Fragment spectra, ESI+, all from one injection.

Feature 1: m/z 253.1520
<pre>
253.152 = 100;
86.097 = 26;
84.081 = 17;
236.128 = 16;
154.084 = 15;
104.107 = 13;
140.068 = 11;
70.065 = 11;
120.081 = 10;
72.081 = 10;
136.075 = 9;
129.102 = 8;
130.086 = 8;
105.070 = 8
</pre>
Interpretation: Ion C11H22N2NaO3+, likely [M+Na]+ of C11H22N2O3; structure open. Class: Carboxylic acids and derivatives. tR 1.2 min.

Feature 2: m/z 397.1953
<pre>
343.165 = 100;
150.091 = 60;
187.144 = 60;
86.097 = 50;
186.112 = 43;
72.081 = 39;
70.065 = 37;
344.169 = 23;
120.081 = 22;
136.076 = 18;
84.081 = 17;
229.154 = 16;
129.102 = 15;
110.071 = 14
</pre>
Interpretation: Ion C19H29N2O7+, likely [M+H]+ of C19H28N2O7; structure open. tR 1.7 min.

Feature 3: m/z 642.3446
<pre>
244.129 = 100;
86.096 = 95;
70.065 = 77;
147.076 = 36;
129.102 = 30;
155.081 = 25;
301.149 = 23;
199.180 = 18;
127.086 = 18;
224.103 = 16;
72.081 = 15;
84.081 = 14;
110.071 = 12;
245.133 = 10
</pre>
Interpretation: Ion C28H48N7O10+, likely [M+H]+ of C28H47N7O10; structure open. Class: Polypeptides. tR 1.9 min.

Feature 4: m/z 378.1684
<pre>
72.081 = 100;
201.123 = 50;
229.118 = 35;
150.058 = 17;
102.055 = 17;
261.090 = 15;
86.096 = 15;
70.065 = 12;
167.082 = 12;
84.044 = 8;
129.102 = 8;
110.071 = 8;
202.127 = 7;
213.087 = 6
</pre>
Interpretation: Ion C15H28N3O6S+, likely [M+H]+ of C15H27N3O6S; structure open. Class: Polypeptides. tR 1.3 min.
Chance of each structure for C15H27N3O6S [M+H]+: Val-Glu-Met, CSCCC(NC(=O)C(CCC(=O)O)NC(=O)C(N)C(C)C)C(=O)O, p=50%; other, p=50%

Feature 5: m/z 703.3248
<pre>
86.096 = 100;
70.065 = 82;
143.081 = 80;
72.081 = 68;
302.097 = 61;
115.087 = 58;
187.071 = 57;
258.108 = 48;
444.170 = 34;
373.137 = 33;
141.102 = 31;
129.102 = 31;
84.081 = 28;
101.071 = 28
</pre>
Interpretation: Level 4: C27H51N4O17+. tR 1.9 min.

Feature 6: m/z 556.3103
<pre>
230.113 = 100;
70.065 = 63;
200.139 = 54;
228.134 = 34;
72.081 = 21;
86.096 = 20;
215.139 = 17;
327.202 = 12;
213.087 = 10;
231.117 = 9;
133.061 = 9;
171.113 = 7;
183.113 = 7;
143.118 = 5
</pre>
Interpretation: Ion C24H42N7O8+, likely [M+H]+ of C24H41N7O8; structure open. tR 1.8 min.
Chance of each structure for C24H41N7O8 [M+H]+: CCC(C)C(NC(=O)C(N)CC(N)=O)C(=O)NC(C(=O)N1CCCC1C(=O)NC(CC(N)=O)C(=O)O)C(C)C (in silico), p=12%; CC(C)CC(NC(=O)C(N)CC(N)=O)C(=O)NC(C(=O)N1CCCC1C(=O)NC(CC(N)=O)C(=O)O)C(C)C (in silico), p=3%; other, p=85%

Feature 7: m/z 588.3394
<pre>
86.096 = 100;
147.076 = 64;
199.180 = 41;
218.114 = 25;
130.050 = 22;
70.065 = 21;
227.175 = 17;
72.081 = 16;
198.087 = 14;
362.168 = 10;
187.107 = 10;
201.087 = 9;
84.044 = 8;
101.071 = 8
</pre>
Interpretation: Ion C25H46N7O9+, likely [M+H]+ of C25H45N7O9; structure open. Class: Polypeptides. tR 1.5 min.

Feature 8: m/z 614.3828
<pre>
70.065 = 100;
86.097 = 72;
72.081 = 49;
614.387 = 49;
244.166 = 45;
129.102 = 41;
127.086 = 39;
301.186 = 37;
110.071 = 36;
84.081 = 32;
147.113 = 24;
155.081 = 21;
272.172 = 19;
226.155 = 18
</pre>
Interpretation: Ion C28H52N7O8+, likely [M+H]+ of C28H51N7O8; structure open. Class: Polypeptides. tR 1.6 min.
Chance of each structure for C28H51N7O8 [M+H]+: CC(C)CC(NC(=O)C(NC(=O)C(N)C(C)C)C(C)O)C(=O)NCC(=O)N1CCCC1C(=O)NC(CCCCN)C(=O)O (in silico), p=14%; other, p=86%

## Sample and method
Sample origin: Mus musculus
Instrument: Q Exactive
Preparation in this study: Fecal extracts; Kinetex C18 UHPLC, 9 min gradient water/acetonitrile with 0.1% formic acid; Q Exactive positive mode data-dependent MS/MS, MS1 150-1500 m/z.
Strain: C57BL/6N
Method: C18 UHPLC, Q Exactive, positive mode
Material: feces
Data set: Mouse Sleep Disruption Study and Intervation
Keywords: Sleep Disruption
